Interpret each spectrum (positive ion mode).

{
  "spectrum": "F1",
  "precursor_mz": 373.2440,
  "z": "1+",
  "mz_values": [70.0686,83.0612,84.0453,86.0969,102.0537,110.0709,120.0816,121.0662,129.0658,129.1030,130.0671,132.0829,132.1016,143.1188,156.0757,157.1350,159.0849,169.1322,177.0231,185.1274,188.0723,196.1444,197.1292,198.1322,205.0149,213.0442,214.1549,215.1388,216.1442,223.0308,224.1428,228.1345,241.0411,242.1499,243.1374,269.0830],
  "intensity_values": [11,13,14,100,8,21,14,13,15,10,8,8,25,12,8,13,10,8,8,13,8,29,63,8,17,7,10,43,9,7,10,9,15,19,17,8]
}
Likely formula C17H32N4O5 ([M+H]+, ion C17H33N4O5+). Retention time: 227 s.
Annotated peaks: 242.1499: C11H20N3O3+ loss of C6H13NO2; 228.1345: C10H18N3O3+ loss of C7H15NO2; 224.1428: C16H18N+ loss of CH15N3O5; 215.1388: C10H19N2O3+ loss of C7H14N2O2; 214.1549: C10H20N3O2+ loss of C7H13NO3; 197.1292: C10H17N2O2+ loss of C7H16N2O3; 196.1444: C10H18N3O+ loss of C7H15NO4; 143.1188: C7H15N2O+; 132.1016: C6H14NO2+; 129.1030: C6H13N2O+; 129.0658: C5H9N2O2+; 120.0816: C8H10N+; 110.0709: C5H8N3+; 86.0969: C5H12N+; 84.0453: C4H6NO+; 83.0612: C4H7N2+

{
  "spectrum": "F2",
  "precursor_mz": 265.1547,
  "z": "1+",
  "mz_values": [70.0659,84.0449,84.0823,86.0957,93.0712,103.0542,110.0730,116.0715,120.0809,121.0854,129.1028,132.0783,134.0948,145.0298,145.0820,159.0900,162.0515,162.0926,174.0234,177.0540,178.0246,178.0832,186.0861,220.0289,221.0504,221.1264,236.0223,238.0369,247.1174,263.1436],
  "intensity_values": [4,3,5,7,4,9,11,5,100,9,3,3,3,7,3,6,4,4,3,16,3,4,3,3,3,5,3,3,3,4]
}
Likely formula C14H20N2O3 ([M+H]+, ion C14H21N2O3+). Retention time: 201 s.
Annotated peaks: 177.0540: C10H9O3+ loss of C4H12N2; 120.0809: C8H10N+ loss of C6H11NO3; 116.0715: C5H10NO2+ loss of C9H11NO; 103.0542: C8H7+ loss of C6H14N2O3; 86.0957: C5H12N+ loss of C9H9NO3

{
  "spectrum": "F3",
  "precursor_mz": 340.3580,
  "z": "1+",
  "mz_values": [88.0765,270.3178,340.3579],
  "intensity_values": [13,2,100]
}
Composition C22H46NO+; not identified further. Retention time: 561 s.
Annotated peaks: 340.3579: C22H46NO+ precursor; 88.0765: C4H10NO+

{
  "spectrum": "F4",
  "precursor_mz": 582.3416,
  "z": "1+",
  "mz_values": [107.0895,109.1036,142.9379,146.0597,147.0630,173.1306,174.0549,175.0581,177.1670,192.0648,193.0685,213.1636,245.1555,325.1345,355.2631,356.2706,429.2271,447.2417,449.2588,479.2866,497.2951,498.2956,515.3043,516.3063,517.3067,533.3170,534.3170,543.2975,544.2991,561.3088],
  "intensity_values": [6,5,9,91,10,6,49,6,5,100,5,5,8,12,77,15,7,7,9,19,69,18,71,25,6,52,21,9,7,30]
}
Likely formula C34H47NO7 ([M+H]+, ion C34H48NO7+). Retention time: 396 s.
Annotated peaks: 515.3043: C33H41NO4+•; 479.2866: C26H41NO7+•; 429.2271: C25H33O6+ loss of C9H15NO; 356.2706: C24H36O2+•; 355.2631: C24H35O2+; 213.1636: C16H21+; 192.0648: C10H10NO3+; 174.0549: C10H8NO2+; 146.0597: C9H8NO+
Chance of each structure for C34H47NO7 [M+H]+: 0.22 CC(CCC(=O)O)C1CCC2C3C(O)CC4CC(OC(=O)CC5C(=O)Nc6ccccc65)CCC4(C)C3CC(O)C12C (in silico); 0.78 none of these

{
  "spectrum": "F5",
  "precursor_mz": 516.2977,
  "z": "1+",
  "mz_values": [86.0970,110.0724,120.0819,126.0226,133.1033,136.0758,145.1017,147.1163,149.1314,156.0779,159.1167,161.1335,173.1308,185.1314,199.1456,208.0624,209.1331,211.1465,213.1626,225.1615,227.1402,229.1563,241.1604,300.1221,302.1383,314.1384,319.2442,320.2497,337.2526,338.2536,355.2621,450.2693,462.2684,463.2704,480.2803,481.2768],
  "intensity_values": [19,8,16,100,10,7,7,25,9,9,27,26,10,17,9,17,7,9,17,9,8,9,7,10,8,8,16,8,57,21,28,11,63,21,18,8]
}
Likely formula C26H45NO7S ([M+H]+, ion C26H46NO7S+). Retention time: 276 s.
Annotated peaks: 480.2803: C26H42NO5S+ loss of 2 H2O; 462.2684: C26H40NO4S+ loss of 3 H2O; 450.2693: C25H40NO4S+ loss of CH6O3; 355.2621: C24H35O2+ loss of C2H11NO5S; 337.2526: C24H33O+ loss of C2H13NO6S; 319.2442: C21H35S+ loss of C5H11NO7; 209.1331: C16H17+; 161.1335: C12H17+; 159.1167: C12H15+; 147.1163: C11H15+; 145.1017: C11H13+; 136.0758: C8H10NO+; 126.0226: C2H8NO3S+; 86.0970: C5H12N+
Chance of each structure for C26H45NO7S [M+H]+: 0.30 taurohyocholic acid, CC(CCC(=O)NCCS(=O)(=O)O)C1CCC2C3C(O)C(O)C4CC(O)CCC4(C)C3CCC12C; 0.05 CC(CCC(=O)NCCS(=O)(=O)O)C1CCC2C3(O)CCC4CC(O)CCC4(C)C3CC(O)C12C; 0.03 CC(CCC(=O)NCCS(=O)(=O)O)C1CCC2C3CC(O)C4CC(O)CCC4(C)C3CC(O)C12C; 0.62 none of these

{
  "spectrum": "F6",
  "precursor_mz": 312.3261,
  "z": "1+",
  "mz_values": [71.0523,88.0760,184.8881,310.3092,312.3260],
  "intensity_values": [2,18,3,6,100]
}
Composition C20H42NO+; not identified further. Retention time: 540 s.
Annotated peaks: 312.3260: C20H42NO+ precursor; 88.0760: C4H10NO+

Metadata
Organism: Mus musculus
Acquired on: maXis
Preparation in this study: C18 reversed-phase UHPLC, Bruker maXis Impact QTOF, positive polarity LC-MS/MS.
Method: C18 reversed-phase UHPLC, positive mode, maXis Impact
Dataset: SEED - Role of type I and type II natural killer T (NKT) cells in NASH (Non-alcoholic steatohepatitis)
